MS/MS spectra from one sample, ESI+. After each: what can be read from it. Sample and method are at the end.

dict(SpectrumId="F1", PrecursorMz=604.3688, PrecursorCharge="1+", x=[81.0701, 83.0856, 97.1012, 111.0803, 123.1167, 125.0960, 175.0966, 187.1327, 189.1120, 213.1118, 227.1276, 245.1381, 383.2056, 399.2384, 401.2170, 413.2505, 569.3320, 604.3694], ab=[19, 45, 37, 25, 23, 60, 19, 16, 42, 60, 100, 17, 37, 48, 28, 26, 61, 17], ion=["C6H9+", "C6H11+", "C7H13+", "C7H11O+", "C9H15+", "", "C8H15O4+", "C10H19O3+", "C9H17O4+", "C11H17O4+", "C12H19O4+", "C12H21O5+", "C20H31O7+", "C21H35O7+", "C20H33O8+", "", "C30H49O10+", "C30H54NO11+ precursor"])
Ion C30H54NO11+, likely [M+NH4]+ of C30H50O11; structure open. Likely class: Glycerolipids. Eluted at 5.4 min.

dict(SpectrumId="F2", PrecursorMz=394.3528, PrecursorCharge="1+", x=[85.1012, 87.0440, 89.0597, 97.1011, 99.1168, 107.0701, 133.0857, 151.0963, 177.1121, 195.1225, 377.3256], ab=[35, 2, 100, 2, 2, 6, 47, 9, 8, 51, 40], ion=["C6H13+", "", "", "", "", "C4H11O3+", "", "C6H15O4+", "", "C8H19O5+", "C21H45O5+"])
Ion C21H48NO5+, likely [M+NH4]+ of C21H44O5; structure open. Likely class: Organooxygen compounds. Eluted at 6.7 min.
Chance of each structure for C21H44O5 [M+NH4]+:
- 2-[2-[2-(2-tridecoxyethoxy)ethoxy]ethoxy]ethanol, CCCCCCCCCCCCCOCCOCCOCCOCCO, p=0.13
- 2-[2-[2-(2-tridecan-7-yloxyethoxy)ethoxy]ethoxy]ethanol, CCCCCCC(CCCCCC)OCCOCCOCCOCCO, p=0.06
- CCCCCCCCCCCC(C)OCCOCCOCCOCCO (in silico), p=0.04
- not listed, p=0.77

dict(SpectrumId="F3", PrecursorMz=321.2417, PrecursorCharge="1+", x=[79.0545, 81.0700, 93.0699, 95.0491, 95.0854, 107.0855, 109.1012, 119.0856, 123.0805, 145.1011, 149.0961, 151.1116, 163.1115, 165.1272, 177.1273, 257.1906, 275.2002, 321.2415], ab=[16, 28, 20, 49, 30, 16, 18, 21, 18, 22, 22, 57, 36, 39, 17, 17, 71, 100], ion=["C6H7+", "C6H9+", "C7H9+", "C6H7O+", "C7H11+", "C8H11+", "C8H13+", "C9H11+", "C8H11O+", "C11H13+", "C10H13O+", "C10H15O+", "C11H15O+", "C11H17O+", "C12H17O+", "", "C18H27O2+", "C20H33O3+ precursor"])
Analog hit: FA 18:3;O2 | [M+H-H2O]+ | delta +28.0313 | +C2H4. Ion formula C20H33O3+. Suggests C2H4 more (chain two carbons longer, or two methyls). The link is tentative. Eluted at 5.4 min.

dict(SpectrumId="F4", PrecursorMz=570.4607, PrecursorCharge="1+", x=[83.0857, 85.1013, 87.0441, 89.0597, 97.1013, 99.1169, 103.0390, 111.1169, 113.1323, 117.0910, 131.0705, 133.0859, 177.1121, 221.1380, 315.2895, 371.2277, 553.4306, 570.4571], ab=[4, 42, 7, 100, 4, 4, 11, 4, 3, 6, 3, 54, 16, 3, 3, 7, 12, 4], ion=["", "C6H13+", "C4H7O2+", "C4H9O2+", "", "", "C4H7O3+", "C8H15+", "", "C6H13O2+", "", "C6H13O3+", "C8H17O4+", "", "", "C16H35O9+", "C29H61O9+", "C29H64NO9+ precursor"])
Ion C29H64NO9+, likely [M+NH4]+ of C29H60O9; structure open. Likely class: Organooxygen compounds. Eluted at 6.5 min.
Chance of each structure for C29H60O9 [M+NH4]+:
- CCCCCCCCCCCCCOCCOCCOCCOCCOCCOCCOCCOCCO, p=0.30
- CC(C)CCCCCCCCCCOCCOCCOCCOCCOCCOCCOCCOCCO, p=0.07
- not listed, p=0.63

dict(SpectrumId="F5", PrecursorMz=592.3687, PrecursorCharge="1+", x=[79.0543, 81.0700, 83.0856, 97.1012, 107.0854, 125.0960, 135.0805, 143.1066, 153.0909, 171.1015, 189.1119, 213.1114, 227.1276, 245.1381, 369.2271, 387.2355, 539.3224, 557.3320], ab=[12, 12, 20, 69, 23, 100, 10, 10, 23, 24, 100, 9, 99, 30, 35, 11, 28, 57], ion=["C6H7+", "C6H9+", "C6H11+", "C7H13+", "C8H11+", "", "", "C8H15O2+", "C9H13O2+", "C9H15O3+", "C9H17O4+", "C11H17O4+", "C12H19O4+", "C12H21O5+", "C20H33O6+", "", "C29H47O9+", "C29H49O10+"])
Ion C29H54NO11+, likely [M+NH4]+ of C29H50O11; structure open. Eluted at 5.4 min.

dict(SpectrumId="F6", PrecursorMz=570.4592, PrecursorCharge="1+", x=[83.0856, 85.1012, 87.0441, 89.0597, 97.1012, 99.1168, 111.1168, 113.1324, 117.0908, 133.0858, 177.1120, 221.1383, 255.2322, 271.2643, 315.2891, 371.2276, 553.4304, 570.4536], ab=[3, 24, 5, 100, 3, 4, 3, 3, 5, 59, 18, 4, 7, 4, 3, 10, 14, 3], ion=["C6H11+", "C6H13+", "C4H7O2+", "C4H9O2+", "C7H13+", "C7H15+", "C8H15+", "C8H17+", "C6H13O2+", "C6H13O3+", "C8H17O4+", "C10H21O5+", "", "", "", "C16H35O9+", "C29H61O9+", "C29H64NO9+ precursor"])
Level 3: related to the [M+NH4]+ ion of Polidocanol, CCCCCCCCCCCCOCCOCCOCCOCCOCCOCCOCCOCCOCCO, with -CH2O (-30.0106 Da). Formula C29H60O9, [M+NH4]+. The formula is firmer than the structure. Eluted at 6.6 min.

dict(SpectrumId="F7", PrecursorMz=299.2579, PrecursorCharge="1+", x=[81.0699, 83.0856, 93.0698, 95.0854, 97.1011, 107.0854, 109.1011, 119.0853, 121.1010, 123.1167, 125.0961, 133.1012, 135.1167, 147.1167, 161.1325, 217.1950, 235.2049, 253.1956], ab=[71, 100, 29, 90, 66, 39, 50, 36, 47, 34, 26, 47, 37, 36, 32, 63, 41, 42], ion=["C6H9+", "C6H11+", "C7H9+", "C7H11+", "C7H13+", "C8H11+", "C8H13+", "C9H11+", "C9H13+", "C9H15+", "", "C10H13+", "C10H15+", "C11H15+", "C12H17+", "C16H25+", "C16H27O+", ""])
Composition C18H35O3+; not identified further. Eluted at 5.5 min.

dict(SpectrumId="F8", PrecursorMz=327.2528, PrecursorCharge="1+", x=[81.0700, 83.0855, 85.0649, 91.0542, 93.0698, 95.0854, 97.1012, 107.0853, 109.1011, 111.1168, 121.1011, 123.1167, 135.1168, 137.1323, 207.2107, 268.2638, 271.2267, 327.2542], ab=[66, 45, 13, 13, 14, 100, 34, 13, 65, 17, 16, 29, 23, 12, 12, 28, 27, 49], ion=["C6H9+", "C6H11+", "C5H9O+", "C7H7+", "C7H9+", "C7H11+", "C7H13+", "C8H11+", "C8H13+", "C8H15+", "C9H13+", "C9H15+", "C10H15+", "C10H17+", "", "", "", "C19H35O4+ precursor"])
Level 3: related to FA 18:2;O, with +CH2O (+30.0106 Da). Likely C19H34O4, observed as [M+H]+. The formula is firmer than the structure. Eluted at 5.4 min.

dict(SpectrumId="F9", PrecursorMz=399.2374, PrecursorCharge="1+", x=[79.0544, 81.0699, 83.0856, 91.0541, 93.0698, 95.0856, 97.1012, 107.0854, 109.1011, 119.0855, 125.0960, 135.0804, 155.1064, 171.1016, 173.1171, 189.1120, 227.1275, 399.2376], ab=[8, 16, 26, 8, 7, 8, 73, 18, 100, 10, 81, 8, 9, 9, 18, 44, 25, 71], ion=["C6H7+", "C6H9+", "C6H11+", "C7H7+", "C7H9+", "C7H11+", "C7H13+", "C8H11+", "C8H13+", "C9H11+", "", "", "C9H15O2+", "C9H15O3+", "C9H17O3+", "C9H17O4+", "C12H19O4+", "C21H35O7+ precursor"])
Composition C21H35O7+; not identified further. May be an in-source fragment. Eluted at 5.6 min.

dict(SpectrumId="F10", PrecursorMz=492.3155, PrecursorCharge="1+", x=[81.0699, 83.0856, 93.0699, 97.1011, 107.0855, 121.1011, 125.0960, 135.0803, 139.1115, 153.0906, 189.1116, 203.1275, 217.1433, 227.1269, 241.1432, 259.1540, 273.1692, 457.2784], ab=[27, 14, 23, 58, 30, 48, 74, 21, 82, 24, 30, 89, 46, 17, 100, 97, 59, 82], ion=["C6H9+", "C6H11+", "C7H9+", "C7H13+", "C8H11+", "C9H13+", "", "", "C9H15O+", "C9H13O2+", "C9H17O4+", "C10H19O4+", "C11H21O4+", "C12H19O4+", "C13H21O4+", "C13H23O5+", "C14H25O5+", "C24H41O8+"])
Ion C24H46NO9+, likely [M+NH4]+ of C24H42O9; structure open. Eluted at 5.4 min.

dict(SpectrumId="F11", PrecursorMz=592.3689, PrecursorCharge="1+", x=[81.0699, 83.0855, 97.1012, 107.0854, 111.0803, 125.0598, 125.0960, 135.0803, 143.0703, 153.0907, 189.1121, 199.0966, 217.1429, 227.1271, 245.1383, 273.1700, 341.1964, 557.3306], ab=[19, 33, 74, 29, 19, 22, 100, 29, 41, 18, 39, 24, 28, 64, 29, 24, 31, 21], ion=["C6H9+", "C6H11+", "C7H13+", "C8H11+", "C7H11O+", "C7H9O2+", "", "", "C7H11O3+", "C9H13O2+", "C9H17O4+", "C10H15O4+", "C11H21O4+", "C12H19O4+", "C12H21O5+", "C14H25O5+", "C18H29O6+", "C29H49O10+"])
Ion C29H54NO11+, likely [M+NH4]+ of C29H50O11; structure open. Eluted at 5.6 min.

dict(SpectrumId="F12", PrecursorMz=327.2892, PrecursorCharge="1+", x=[81.0700, 83.0856, 85.1012, 93.0698, 95.0855, 97.1012, 107.0854, 109.1012, 111.1168, 119.0855, 121.1012, 123.1167, 133.1011, 147.1168, 155.1428, 161.1322, 245.2265, 263.2368], ab=[94, 83, 26, 27, 100, 75, 29, 60, 34, 31, 29, 36, 40, 31, 25, 30, 50, 40], ion=["C6H9+", "C6H11+", "C6H13+", "C7H9+", "C7H11+", "C7H13+", "C8H11+", "C8H13+", "C8H15+", "C9H11+", "C9H13+", "C9H15+", "C10H13+", "C11H15+", "C10H19O+", "C12H17+", "C18H29+", "C18H31O+"])
Composition C20H39O3+; not identified further. Likely class: Fatty Acyls. Eluted at 6.6 min.

dict(SpectrumId="F13", PrecursorMz=293.2111, PrecursorCharge="1+", x=[79.0541, 81.0700, 93.0698, 95.0490, 95.0854, 107.0854, 109.1011, 119.0852, 121.1010, 123.0801, 125.0960, 133.1010, 137.0958, 149.0960, 151.1116, 163.1117, 275.2006, 293.2109], ab=[7, 19, 13, 18, 21, 12, 11, 8, 9, 7, 7, 8, 12, 9, 31, 11, 14, 100], ion=["C6H7+", "C6H9+", "C7H9+", "C6H7O+", "C7H11+", "C8H11+", "C8H13+", "C9H11+", "C9H13+", "C8H11O+", "", "C10H13+", "C9H13O+", "C10H13O+", "C10H15O+", "C11H15O+", "C18H27O2+", "C18H29O3+ precursor"])
Composition C18H29O3+; not identified further. Eluted at 5.5 min.

dict(SpectrumId="F14", PrecursorMz=277.2157, PrecursorCharge="1+", x=[79.0543, 81.0336, 81.0700, 91.0541, 93.0698, 95.0491, 95.0855, 105.0698, 107.0854, 119.0855, 121.1011, 133.1010, 135.1167, 147.1166, 149.1324, 151.1116, 161.1323, 277.2159], ab=[34, 12, 35, 19, 68, 17, 24, 21, 38, 16, 19, 19, 18, 21, 15, 14, 18, 100], ion=["C6H7+", "C5H5O+", "C6H9+", "C7H7+", "C7H9+", "C6H7O+", "C7H11+", "C8H9+", "C8H11+", "C9H11+", "C9H13+", "C10H13+", "C10H15+", "C11H15+", "C11H17+", "C10H15O+", "C12H17+", "C18H29O2+ precursor"])
Composition C18H29O2+; not identified further. Eluted at 6.2 min.

dict(SpectrumId="F15", PrecursorMz=620.4014, PrecursorCharge="1+", x=[81.0698, 83.0856, 97.1012, 107.0854, 125.0960, 135.0805, 143.1065, 153.0909, 171.1013, 189.1120, 217.1433, 227.1277, 245.1382, 273.1694, 369.2267, 387.2378, 539.3235, 585.3640], ab=[7, 19, 66, 26, 100, 19, 9, 30, 23, 85, 27, 57, 18, 23, 40, 10, 13, 47], ion=["C6H9+", "C6H11+", "C7H13+", "C8H11+", "", "", "C8H15O2+", "C9H13O2+", "C9H15O3+", "C9H17O4+", "C11H21O4+", "C12H19O4+", "C12H21O5+", "C14H25O5+", "C20H33O6+", "C20H35O7+", "C29H47O9+", "C31H53O10+"])
Ion C31H58NO11+, likely [M+NH4]+ of C31H54O11; structure open. Eluted at 6.2 min.

dict(SpectrumId="F16", PrecursorMz=279.2319, PrecursorCharge="1+", x=[79.0544, 81.0701, 83.0856, 93.0699, 95.0855, 107.0855, 109.1012, 121.1012, 123.1169, 133.1011, 135.1168, 137.1323, 139.1118, 141.1272, 147.1169, 183.1381, 261.2210, 279.2318], ab=[27, 100, 13, 41, 92, 35, 52, 39, 25, 15, 27, 14, 15, 16, 15, 39, 25, 93], ion=["C6H7+", "C6H9+", "C6H11+", "C7H9+", "C7H11+", "C8H11+", "C8H13+", "C9H13+", "C9H15+", "C10H13+", "C10H15+", "C10H17+", "C9H15O+", "C9H17O+", "C11H15+", "C11H19O2+", "C18H29O+", "C18H31O2+ precursor"])
Composition C18H31O2+; not identified further. Eluted at 6.4 min.

dict(SpectrumId="F17", PrecursorMz=293.2106, PrecursorCharge="1+", x=[79.0544, 81.0700, 93.0698, 95.0491, 95.0855, 99.0805, 107.0855, 109.1011, 119.0855, 121.1011, 145.1011, 149.0959, 151.1116, 163.1118, 165.1277, 223.1330, 275.2002, 293.2108], ab=[4, 9, 7, 19, 11, 5, 6, 6, 6, 5, 5, 7, 19, 9, 5, 5, 10, 100], ion=["C6H7+", "C6H9+", "C7H9+", "C6H7O+", "C7H11+", "C6H11O+", "C8H11+", "C8H13+", "C9H11+", "C9H13+", "C11H13+", "C10H13O+", "C10H15O+", "C11H15O+", "C11H17O+", "C13H19O3+", "C18H27O2+", "C18H29O3+ precursor"])
Composition C18H29O3+; not identified further. Eluted at 5.4 min.

dict(SpectrumId="F18", PrecursorMz=343.2455, PrecursorCharge="1+", x=[79.0543, 81.0700, 83.0856, 93.0697, 95.0855, 97.1011, 99.0805, 107.0853, 109.0649, 109.1011, 121.1009, 125.0959, 127.0750, 135.0802, 135.1164, 153.0907, 217.1432, 343.2453], ab=[4, 12, 4, 4, 4, 14, 3, 11, 10, 5, 4, 20, 3, 5, 3, 4, 9, 100], ion=["C6H7+", "C6H9+", "C6H11+", "C7H9+", "C7H11+", "C7H13+", "C6H11O+", "C8H11+", "C7H9O+", "C8H13+", "C9H13+", "", "C7H11O2+", "", "C10H15+", "C9H13O2+", "C11H21O4+", "C17H36NaO5+ precursor"])
Ion C17H36NaO5+, likely [M+Na]+ of C17H36O5; structure open. Likely class: Organooxygen compounds. This ion alone may not settle the call. Eluted at 5.5 min.

dict(SpectrumId="F19", PrecursorMz=277.2158, PrecursorCharge="1+", x=[79.0543, 81.0700, 91.0542, 93.0698, 95.0854, 105.0698, 107.0854, 109.1012, 119.0854, 121.1011, 133.1011, 135.1167, 147.1167, 149.1324, 161.1322, 197.0120, 235.1691, 277.2159], ab=[47, 45, 22, 100, 35, 26, 56, 17, 19, 41, 21, 40, 22, 23, 17, 22, 16, 85], ion=["C6H7+", "C6H9+", "C7H7+", "C7H9+", "C7H11+", "C8H9+", "C8H11+", "C8H13+", "C9H11+", "C9H13+", "C10H13+", "C10H15+", "C11H15+", "C11H17+", "C12H17+", "", "C15H23O2+", "C18H29O2+ precursor"])
Composition C18H29O2+; not identified further. May be an in-source fragment. Eluted at 6.1 min.

dict(SpectrumId="F20", PrecursorMz=293.2111, PrecursorCharge="1+", x=[79.0543, 81.0700, 93.0698, 95.0491, 95.0856, 99.0802, 105.0700, 107.0856, 109.1010, 121.1010, 131.0857, 133.1010, 149.0961, 151.1117, 163.1117, 165.1273, 275.2009, 293.2114], ab=[4, 10, 8, 15, 10, 5, 4, 6, 6, 5, 4, 4, 6, 33, 4, 4, 9, 100], ion=["C6H7+", "C6H9+", "C7H9+", "C6H7O+", "C7H11+", "C6H11O+", "C8H9+", "C8H11+", "C8H13+", "C9H13+", "C10H11+", "C10H13+", "C10H13O+", "C10H15O+", "C11H15O+", "C11H17O+", "C18H27O2+", "C18H29O3+ precursor"])
Composition C18H29O3+; not identified further. Eluted at 5.6 min.

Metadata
Source given for the study: Homo sapiens
Acquired on: Q Exactive
Sample: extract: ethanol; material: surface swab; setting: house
Data set: Homechem LCMS data
Repository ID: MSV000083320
